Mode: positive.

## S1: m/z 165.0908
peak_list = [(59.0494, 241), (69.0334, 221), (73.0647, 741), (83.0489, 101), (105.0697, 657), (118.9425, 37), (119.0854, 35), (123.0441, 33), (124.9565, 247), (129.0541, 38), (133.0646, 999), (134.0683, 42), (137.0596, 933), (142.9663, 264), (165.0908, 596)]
The ion is C10H13O2+. Estimated probability 1.00. RT 426 s.
Peak assignments: 59.0494 C3H7O+ (loss of C7H6O) | 69.0334 C4H5O+ (loss of C6H8O) | 73.0647 C4H9O+ (loss of C6H4O) | 83.0489 C5H7O+ (loss of C5H6O) | 105.0697 C8H9+ (loss of C2H4O2) | 133.0646 C9H9O+ (loss of CH4O) | 137.0596 C8H9O2+ (loss of C2H4) | 165.0908 C10H13O2+ (precursor)

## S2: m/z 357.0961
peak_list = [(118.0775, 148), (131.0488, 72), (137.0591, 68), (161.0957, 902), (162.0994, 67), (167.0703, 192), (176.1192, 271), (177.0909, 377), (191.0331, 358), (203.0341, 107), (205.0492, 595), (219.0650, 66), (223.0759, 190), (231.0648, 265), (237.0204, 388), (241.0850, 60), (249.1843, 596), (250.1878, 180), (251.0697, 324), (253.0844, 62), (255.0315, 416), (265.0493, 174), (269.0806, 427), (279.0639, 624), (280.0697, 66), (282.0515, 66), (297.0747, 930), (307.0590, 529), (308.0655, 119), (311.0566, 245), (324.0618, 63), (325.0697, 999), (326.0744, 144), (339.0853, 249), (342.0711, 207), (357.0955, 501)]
Formula only (level 4): ion C19H17O7+; adduct uncertain. RT 429 s.
Peak assignments: 118.0775 C9H10+• | 131.0488 C9H7O+ | 137.0591 C8H9O2+ | 161.0957 C11H13O+ (loss of C8H4O6) | 167.0703 C9H11O3+ (loss of C10H6O4) | 177.0909 C11H13O2+ (loss of C8H4O5) | 191.0331 C10H7O4+ (loss of C9H10O3) | 203.0341 C11H7O4+ (loss of C8H10O3) | 205.0492 C11H9O4+ (loss of C8H8O3) | 219.0650 C12H11O4+ (loss of C7H6O3) | 223.0759 C15H11O2+ (loss of C4H6O5) | 231.0648 C13H11O4+ (loss of C6H6O3) | 241.0850 C15H13O3+ (loss of C4H4O4) | 251.0697 C16H11O3+ (loss of C3H6O4) | 253.0844 C16H13O3+ (loss of C3H4O4) | 265.0493 C16H9O4+ (loss of C3H8O3) | 269.0806 C16H13O4+ (loss of C3H4O3) | 279.0639 C17H11O4+ (loss of C2H6O3) | 297.0747 C17H13O5+ (loss of C2H4O2) | 307.0590 C18H11O5+ (loss of CH6O2) | 325.0697 C18H13O6+ (loss of CH4O) | 339.0853 C19H15O6+ (loss of H2O) | 342.0711 C18H14O7+• | 357.0955 C19H17O7+ (precursor)

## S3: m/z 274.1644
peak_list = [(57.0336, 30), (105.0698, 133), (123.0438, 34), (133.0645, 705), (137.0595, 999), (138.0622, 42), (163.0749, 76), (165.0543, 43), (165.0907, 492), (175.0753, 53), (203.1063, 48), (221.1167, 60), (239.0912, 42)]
Likely formula C13H20O5 ([M+NH4]+, ion C13H24NO5+). Estimated probability 0.99. RT 435 s.
Chance of each structure for C13H20O5 [M+NH4]+: 2-[4-(3-Hydroxypropyl)-2-methoxyphenoxy]-1,3-propanediol, COc1cc(CCCO)ccc1OC(CO)CO 0.34 | not listed 0.66
Peak assignments: 105.0698 C8H9+ (loss of C5H15NO5) | 133.0645 C9H9O+ (loss of C4H15NO4) | 137.0595 C8H9O2+ (loss of C5H15NO3) | 163.0749 C10H11O2+ (loss of C3H13NO3) | 165.0907 C10H13O2+ (loss of C3H11NO3) | 175.0753 C11H11O2+ (loss of C2H13NO3) | 203.1063 C13H15O2+ (loss of H9NO3) | 221.1167 C13H17O3+ (loss of 2 H2O + NH3)

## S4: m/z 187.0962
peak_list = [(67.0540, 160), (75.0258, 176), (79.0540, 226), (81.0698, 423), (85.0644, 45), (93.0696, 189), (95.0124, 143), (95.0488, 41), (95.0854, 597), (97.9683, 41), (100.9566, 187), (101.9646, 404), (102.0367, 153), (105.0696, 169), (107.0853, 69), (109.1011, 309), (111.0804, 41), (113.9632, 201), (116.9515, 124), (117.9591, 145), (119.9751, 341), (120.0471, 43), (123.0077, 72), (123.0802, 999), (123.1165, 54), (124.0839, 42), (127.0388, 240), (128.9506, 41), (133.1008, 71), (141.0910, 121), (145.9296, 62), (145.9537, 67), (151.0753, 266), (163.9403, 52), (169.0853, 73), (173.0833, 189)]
The ion is C9H15O4+. Estimated probability 1.00. RT 435 s.
Peak assignments: 67.0540 C5H7+ (loss of C4H8O4) | 79.0540 C6H7+ (loss of C3H8O4) | 81.0698 C6H9+ (loss of C3H6O4) | 85.0644 C5H9O+ (loss of C4H6O3) | 93.0696 C7H9+ (loss of C2H6O4) | 95.0124 C5H3O2+ (loss of C4H12O2) | 95.0488 C6H7O+ (loss of C3H8O3) | 95.0854 C7H11+ (loss of C2H4O4) | 105.0696 C8H9+ (loss of CH6O4) | 107.0853 C8H11+ (loss of CH4O4) | 109.1011 C8H13+ (loss of CH2O4) | 111.0804 C7H11O+ (loss of C2H4O3) | 123.0802 C8H11O+ (loss of CH2O2 + H2O) | 127.0388 C6H7O3+ (loss of C3H8O) | 141.0910 C8H13O2+ (loss of CH2O2) | 151.0753 C9H11O2+ (loss of 2 H2O) | 169.0853 C9H13O3+ (loss of H2O)

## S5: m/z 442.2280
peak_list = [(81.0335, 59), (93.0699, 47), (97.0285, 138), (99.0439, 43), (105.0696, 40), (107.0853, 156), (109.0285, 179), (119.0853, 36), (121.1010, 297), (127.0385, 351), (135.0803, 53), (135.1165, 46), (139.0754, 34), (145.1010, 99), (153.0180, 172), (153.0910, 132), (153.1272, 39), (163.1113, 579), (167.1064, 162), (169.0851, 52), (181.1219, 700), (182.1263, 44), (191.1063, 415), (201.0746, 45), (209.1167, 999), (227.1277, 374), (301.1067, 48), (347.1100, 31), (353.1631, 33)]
Likely formula C18H32O11 ([M+NH4]+, ion C18H36NO11+). Estimated probability 0.92. RT 437 s.
Peak assignments: 81.0335 C5H5O+ | 93.0699 C7H9+ | 97.0285 C5H5O2+ | 99.0439 C5H7O2+ | 105.0696 C8H9+ | 107.0853 C8H11+ | 109.0285 C6H5O2+ | 121.1010 C9H13+ | 127.0385 C6H7O3+ | 135.0803 C9H11O+ | 135.1165 C10H15+ | 145.1010 C11H13+ | 153.0180 C7H5O4+ | 153.0910 C9H13O2+ | 163.1113 C11H15O+ | 167.1064 C10H15O2+ | 169.0851 C9H13O3+ | 181.1219 C11H17O2+ | 191.1063 C12H15O2+ | 201.0746 C9H13O5+ | 209.1167 C12H17O3+ | 227.1277 C12H19O4+

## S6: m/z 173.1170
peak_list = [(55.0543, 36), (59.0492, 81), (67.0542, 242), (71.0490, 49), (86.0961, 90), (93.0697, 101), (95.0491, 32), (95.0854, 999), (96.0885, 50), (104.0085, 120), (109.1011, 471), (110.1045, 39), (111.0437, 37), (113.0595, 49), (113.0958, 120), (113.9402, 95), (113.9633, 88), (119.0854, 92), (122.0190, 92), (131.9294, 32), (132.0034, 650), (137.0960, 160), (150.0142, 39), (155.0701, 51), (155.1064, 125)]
Likely formula C9H16O3 ([M+H]+, ion C9H17O3+). Estimated probability 0.96. RT 441 s.
Peak assignments: 59.0492 C3H7O+ (loss of C6H10O2) | 67.0542 C5H7+ (loss of C4H10O3) | 71.0490 C4H7O+ (loss of C5H10O2) | 93.0697 C7H9+ (loss of C2H8O3) | 95.0854 C7H11+ (loss of C2H6O3) | 109.1011 C8H13+ (loss of CH2O2 + H2O) | 113.0595 C6H9O2+ (loss of C3H8O) | 113.0958 C7H13O+ (loss of C2H4O2) | 119.0854 C9H11+ (loss of 3 H2O) | 137.0960 C9H13O+ (loss of 2 H2O) | 155.1064 C9H15O2+ (loss of H2O)

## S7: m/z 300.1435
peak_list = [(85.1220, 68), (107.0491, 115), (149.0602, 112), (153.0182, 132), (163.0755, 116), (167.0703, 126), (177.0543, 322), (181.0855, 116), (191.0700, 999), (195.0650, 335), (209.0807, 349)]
The ion is C14H22NO6+. Estimated probability 0.96. RT 444 s.
Peak assignments: 107.0491 C7H7O+ (loss of C7H15NO5) | 149.0602 C9H9O2+ (loss of C5H13NO4) | 153.0182 C7H5O4+ (loss of C7H17NO2) | 163.0755 C10H11O2+ (loss of C4H11NO4) | 167.0703 C9H11O3+ (loss of C5H11NO3) | 181.0855 C10H13O3+ (loss of C4H9NO3) | 191.0700 C11H11O3+ (loss of C3H11NO3) | 195.0650 C10H11O4+ (loss of C4H11NO2) | 209.0807 C11H13O4+ (loss of C3H9NO2)

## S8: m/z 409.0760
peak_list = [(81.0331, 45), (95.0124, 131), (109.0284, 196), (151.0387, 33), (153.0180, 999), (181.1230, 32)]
The ion is best explained as C18H17O11+. RT 447 s.
Peak assignments: 81.0331 C5H5O+ | 95.0124 C5H3O2+ | 109.0284 C6H5O2+ | 153.0180 C7H5O4+

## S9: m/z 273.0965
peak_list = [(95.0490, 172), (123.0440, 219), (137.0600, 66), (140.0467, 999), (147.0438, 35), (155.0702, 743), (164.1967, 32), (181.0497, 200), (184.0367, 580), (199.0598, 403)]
Likely formula C12H16O7 ([M+H]+, ion C12H17O7+). Likely class: Benzene and substituted derivatives. Estimated probability 1.00. RT 449 s.
Chance of each structure for C12H16O7 [M+H]+: COc1cc(C(=O)O)cc(OC)c1OCC(O)CO (in silico) 0.13 | 2,3-dihydroxypropyl 4-hydroxy-3,5-dimethoxybenzoate, COc1cc(C(=O)OCC(O)CO)cc(OC)c1O 0.10 | COc1cc(C(=O)OC(CO)CO)cc(OC)c1O 0.10 | COc1cc(C(=O)O)cc(OC)c1OC(CO)CO (in silico) 0.03 | not listed 0.64
Peak assignments: 95.0490 C6H7O+ (loss of C6H10O6) | 123.0440 C7H7O2+ (loss of C5H10O5) | 137.0600 C8H9O2+ (loss of C4H8O5) | 140.0467 C7H8O3+• | 155.0702 C8H11O3+ (loss of C4H6O4) | 181.0497 C9H9O4+ (loss of C3H8O3) | 184.0367 C8H8O5+• | 199.0598 C9H11O5+ (loss of C3H6O2)

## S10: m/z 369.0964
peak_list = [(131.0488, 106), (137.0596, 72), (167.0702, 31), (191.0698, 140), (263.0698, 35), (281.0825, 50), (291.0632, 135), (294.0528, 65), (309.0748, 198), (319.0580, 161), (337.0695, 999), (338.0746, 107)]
The ion is C20H17O7+. Estimated probability 0.97. RT 451 s.
Peak assignments: 131.0488 C9H7O+ | 137.0596 C8H9O2+ | 191.0698 C11H11O3+ (loss of C9H6O4) | 291.0632 C18H11O4+ (loss of C2H6O3) | 309.0748 C18H13O5+ (loss of C2H4O2) | 319.0580 C19H11O5+ (loss of CH6O2) | 337.0695 C19H13O6+ (loss of CH4O)

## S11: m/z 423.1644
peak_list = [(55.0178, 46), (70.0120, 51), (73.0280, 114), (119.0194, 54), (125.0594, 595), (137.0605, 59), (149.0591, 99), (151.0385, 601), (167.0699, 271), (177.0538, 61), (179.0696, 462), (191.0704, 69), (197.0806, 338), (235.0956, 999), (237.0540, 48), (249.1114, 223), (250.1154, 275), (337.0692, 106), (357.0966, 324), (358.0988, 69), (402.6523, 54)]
The ion is C21H27O9+. Estimated probability 0.99. RT 452 s.
Peak assignments: 55.0178 C3H3O+ | 73.0280 C3H5O2+ | 125.0594 C7H9O2+ | 137.0605 C8H9O2+ | 149.0591 C9H9O2+ | 151.0385 C8H7O3+ | 167.0699 C9H11O3+ | 177.0538 C10H9O3+ | 179.0696 C10H11O3+ | 191.0704 C11H11O3+ | 197.0806 C10H13O4+ | 235.0956 C13H15O4+ (loss of C8H12O5) | 249.1114 C14H17O4+ (loss of C7H10O5) | 357.0966 C19H17O7+ (loss of C2H10O2)

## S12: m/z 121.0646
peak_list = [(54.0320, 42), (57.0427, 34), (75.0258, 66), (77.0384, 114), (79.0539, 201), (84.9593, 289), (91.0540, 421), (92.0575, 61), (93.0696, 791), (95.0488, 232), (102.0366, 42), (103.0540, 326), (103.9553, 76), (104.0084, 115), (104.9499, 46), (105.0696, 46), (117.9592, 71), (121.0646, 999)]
The ion is C8H9O+. Estimated probability 1.00. RT 454 s.
Peak assignments: 77.0384 C6H5+ (loss of C2H4O) | 79.0539 C6H7+ (loss of C2H2O) | 91.0540 C7H7+ (loss of CH2O) | 93.0696 C7H9+ (loss of CO) | 95.0488 C6H7O+ (loss of C2H2) | 103.0540 C8H7+ (loss of H2O) | 121.0646 C8H9O+ (precursor)

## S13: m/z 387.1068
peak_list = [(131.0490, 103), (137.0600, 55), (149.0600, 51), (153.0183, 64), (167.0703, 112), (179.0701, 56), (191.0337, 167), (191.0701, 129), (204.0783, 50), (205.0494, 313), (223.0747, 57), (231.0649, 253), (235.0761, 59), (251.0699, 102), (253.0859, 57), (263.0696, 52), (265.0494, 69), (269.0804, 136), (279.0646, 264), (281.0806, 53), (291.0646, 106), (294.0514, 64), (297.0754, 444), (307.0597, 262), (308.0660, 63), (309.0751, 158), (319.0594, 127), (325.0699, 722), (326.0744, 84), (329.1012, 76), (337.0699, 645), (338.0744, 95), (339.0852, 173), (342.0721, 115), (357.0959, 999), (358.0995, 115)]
Likely formula C20H18O8 ([M+H]+, ion C20H19O8+). Estimated probability 0.97. RT 459 s.
Peak assignments: 131.0490 C9H7O+ | 137.0600 C8H9O2+ | 149.0600 C9H9O2+ | 153.0183 C7H5O4+ | 167.0703 C9H11O3+ | 179.0701 C10H11O3+ | 191.0337 C10H7O4+ (loss of C10H12O4) | 191.0701 C11H11O3+ (loss of C9H8O5) | 205.0494 C11H9O4+ (loss of C9H10O4) | 223.0747 C15H11O2+ (loss of C5H8O6) | 231.0649 C13H11O4+ (loss of C7H8O4) | 235.0761 C16H11O2+ (loss of C4H8O6) | 251.0699 C16H11O3+ (loss of C4H8O5) | 253.0859 C16H13O3+ (loss of C4H6O5) | 263.0696 C17H11O3+ (loss of C3H8O5) | 265.0494 C16H9O4+ (loss of C4H10O4) | 269.0804 C16H13O4+ (loss of C4H6O4) | 279.0646 C17H11O4+ (loss of C3H8O4) | 281.0806 C17H13O4+ (loss of C3H6O4) | 291.0646 C18H11O4+ (loss of C2H8O4) | 297.0754 C17H13O5+ (loss of C3H6O3) | 307.0597 C18H11O5+ (loss of C2H8O3) | 309.0751 C18H13O5+ (loss of C2H6O3) | 319.0594 C19H11O5+ (loss of CH8O3) | 325.0699 C18H13O6+ (loss of C2H6O2) | 329.1012 C18H17O6+ (loss of C2H2O2) | 337.0699 C19H13O6+ (loss of CH6O2) | 339.0852 C19H15O6+ (loss of CH4O2) | 342.0721 C18H14O7+• | 357.0959 C19H17O7+ (loss of CH2O)

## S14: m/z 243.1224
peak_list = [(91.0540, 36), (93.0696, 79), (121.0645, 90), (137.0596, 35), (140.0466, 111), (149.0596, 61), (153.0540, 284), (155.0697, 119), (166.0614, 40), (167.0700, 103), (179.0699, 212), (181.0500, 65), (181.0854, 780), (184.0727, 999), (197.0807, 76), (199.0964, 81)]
Formula only (level 4): C12H18O5, [M+H]+. RT 460 s.
Peak assignments: 93.0696 C7H9+ (loss of C5H10O5) | 121.0645 C8H9O+ (loss of C4H10O4) | 140.0466 C7H8O3+• | 149.0596 C9H9O2+ (loss of C3H10O3) | 153.0540 C8H9O3+ (loss of C4H10O2) | 155.0697 C8H11O3+ (loss of C4H8O2) | 167.0700 C9H11O3+ (loss of C3H8O2) | 179.0699 C10H11O3+ (loss of C2H8O2) | 181.0500 C9H9O4+ (loss of C3H10O) | 181.0854 C10H13O3+ (loss of C2H6O2) | 184.0727 C9H12O4+• | 197.0807 C10H13O4+ (loss of C2H6O) | 199.0964 C10H15O4+ (loss of C2H4O)

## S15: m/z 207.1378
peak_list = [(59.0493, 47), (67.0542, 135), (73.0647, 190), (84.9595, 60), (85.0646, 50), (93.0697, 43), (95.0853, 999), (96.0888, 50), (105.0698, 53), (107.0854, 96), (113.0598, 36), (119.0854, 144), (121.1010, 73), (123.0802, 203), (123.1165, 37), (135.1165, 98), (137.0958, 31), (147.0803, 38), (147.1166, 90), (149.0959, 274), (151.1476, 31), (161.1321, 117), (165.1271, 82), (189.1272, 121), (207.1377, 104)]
The ion is C13H19O2+. Estimated probability 1.00. RT 461 s.
Chance of each structure for C13H18O2 [M+H]+: 4-Oxo-b-ionone, CC(=O)C=CC1=C(C)C(=O)CCC1(C)C 0.08 | 3,5,5-trimethyl-4-[(E)-3-oxobut-1-enyl]cyclohex-2-en-1-one, CC(=O)C=CC1C(C)=CC(=O)CC1(C)C 0.05 | not listed 0.87
Peak assignments: 59.0493 C3H7O+ (loss of C10H12O) | 67.0542 C5H7+ (loss of C8H12O2) | 73.0647 C4H9O+ (loss of C9H10O) | 85.0646 C5H9O+ (loss of C8H10O) | 93.0697 C7H9+ (loss of C6H10O2) | 95.0853 C7H11+ (loss of C6H8O2) | 105.0698 C8H9+ (loss of C5H10O2) | 107.0854 C8H11+ (loss of C5H8O2) | 119.0854 C9H11+ (loss of C4H8O2) | 121.1010 C9H13+ (loss of C4H6O2) | 123.0802 C8H11O+ (loss of C5H8O) | 135.1165 C10H15+ (loss of C3H4O2) | 147.1166 C11H15+ (loss of C2H4O2) | 149.0959 C10H13O+ (loss of C3H6O) | 161.1321 C12H17+ (loss of CH2O2) | 165.1271 C11H17O+ (loss of C2H2O) | 189.1272 C13H17O+ (loss of H2O) | 207.1377 C13H19O2+ (precursor)

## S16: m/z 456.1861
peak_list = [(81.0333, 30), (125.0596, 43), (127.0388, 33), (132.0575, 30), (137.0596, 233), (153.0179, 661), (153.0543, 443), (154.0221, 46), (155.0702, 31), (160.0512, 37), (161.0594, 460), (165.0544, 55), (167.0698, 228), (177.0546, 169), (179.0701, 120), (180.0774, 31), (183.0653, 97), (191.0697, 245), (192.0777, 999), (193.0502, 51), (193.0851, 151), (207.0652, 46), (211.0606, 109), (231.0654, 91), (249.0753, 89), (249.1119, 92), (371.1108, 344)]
Likely formula C21H26O10 ([M+NH4]+, ion C21H30NO10+). Estimated probability 0.98. RT 462 s.
Peak assignments: 125.0596 C7H9O2+ | 137.0596 C8H9O2+ | 153.0179 C7H5O4+ | 153.0543 C8H9O3+ | 161.0594 C10H9O2+ | 165.0544 C9H9O3+ | 167.0698 C9H11O3+ | 177.0546 C10H9O3+ | 179.0701 C10H11O3+ | 183.0653 C9H11O4+ | 191.0697 C11H11O3+ | 192.0777 C11H12O3+• | 193.0502 C10H9O4+ | 193.0851 C11H13O3+ | 207.0652 C11H11O4+ | 211.0606 C10H11O5+ | 231.0654 C13H11O4+ | 249.0753 C13H13O5+ | 249.1119 C14H17O4+ | 371.1108 C20H19O7+ (loss of CH11NO3)

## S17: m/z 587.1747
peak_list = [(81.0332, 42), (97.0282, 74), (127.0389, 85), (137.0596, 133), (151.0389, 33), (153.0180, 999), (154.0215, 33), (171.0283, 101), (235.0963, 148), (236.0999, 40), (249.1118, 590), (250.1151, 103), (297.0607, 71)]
The ion is C29H31O13+. Estimated probability 0.95. RT 463 s.
Peak assignments: 81.0332 C5H5O+ | 97.0282 C5H5O2+ | 127.0389 C6H7O3+ | 137.0596 C8H9O2+ | 153.0180 C7H5O4+ | 171.0283 C7H7O5+ | 235.0963 C13H15O4+ | 249.1118 C14H17O4+ | 297.0607 C13H13O8+

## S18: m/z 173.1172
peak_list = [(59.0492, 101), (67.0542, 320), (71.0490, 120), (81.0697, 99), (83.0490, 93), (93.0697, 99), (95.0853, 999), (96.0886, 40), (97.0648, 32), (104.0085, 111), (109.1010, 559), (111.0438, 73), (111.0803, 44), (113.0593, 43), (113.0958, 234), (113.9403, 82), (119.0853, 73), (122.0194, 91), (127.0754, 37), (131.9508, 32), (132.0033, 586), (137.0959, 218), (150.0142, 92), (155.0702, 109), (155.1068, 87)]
Likely formula C9H16O3 ([M+H]+, ion C9H17O3+). Estimated probability 0.97. RT 463 s.
Peak assignments: 59.0492 C3H7O+ (loss of C6H10O2) | 67.0542 C5H7+ (loss of C4H10O3) | 71.0490 C4H7O+ (loss of C5H10O2) | 81.0697 C6H9+ (loss of C3H8O3) | 83.0490 C5H7O+ (loss of C4H10O2) | 93.0697 C7H9+ (loss of C2H8O3) | 95.0853 C7H11+ (loss of C2H6O3) | 109.1010 C8H13+ (loss of CH2O2 + H2O) | 111.0438 C6H7O2+ (loss of C3H10O) | 111.0803 C7H11O+ (loss of C2H6O2) | 113.0593 C6H9O2+ (loss of C3H8O) | 113.0958 C7H13O+ (loss of C2H4O2) | 119.0853 C9H11+ (loss of 3 H2O) | 137.0959 C9H13O+ (loss of 2 H2O) | 155.1068 C9H15O2+ (loss of H2O)

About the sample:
The study covers: Bacteria, Fungi
Mass spectrometer: Q Exactive Plus
Study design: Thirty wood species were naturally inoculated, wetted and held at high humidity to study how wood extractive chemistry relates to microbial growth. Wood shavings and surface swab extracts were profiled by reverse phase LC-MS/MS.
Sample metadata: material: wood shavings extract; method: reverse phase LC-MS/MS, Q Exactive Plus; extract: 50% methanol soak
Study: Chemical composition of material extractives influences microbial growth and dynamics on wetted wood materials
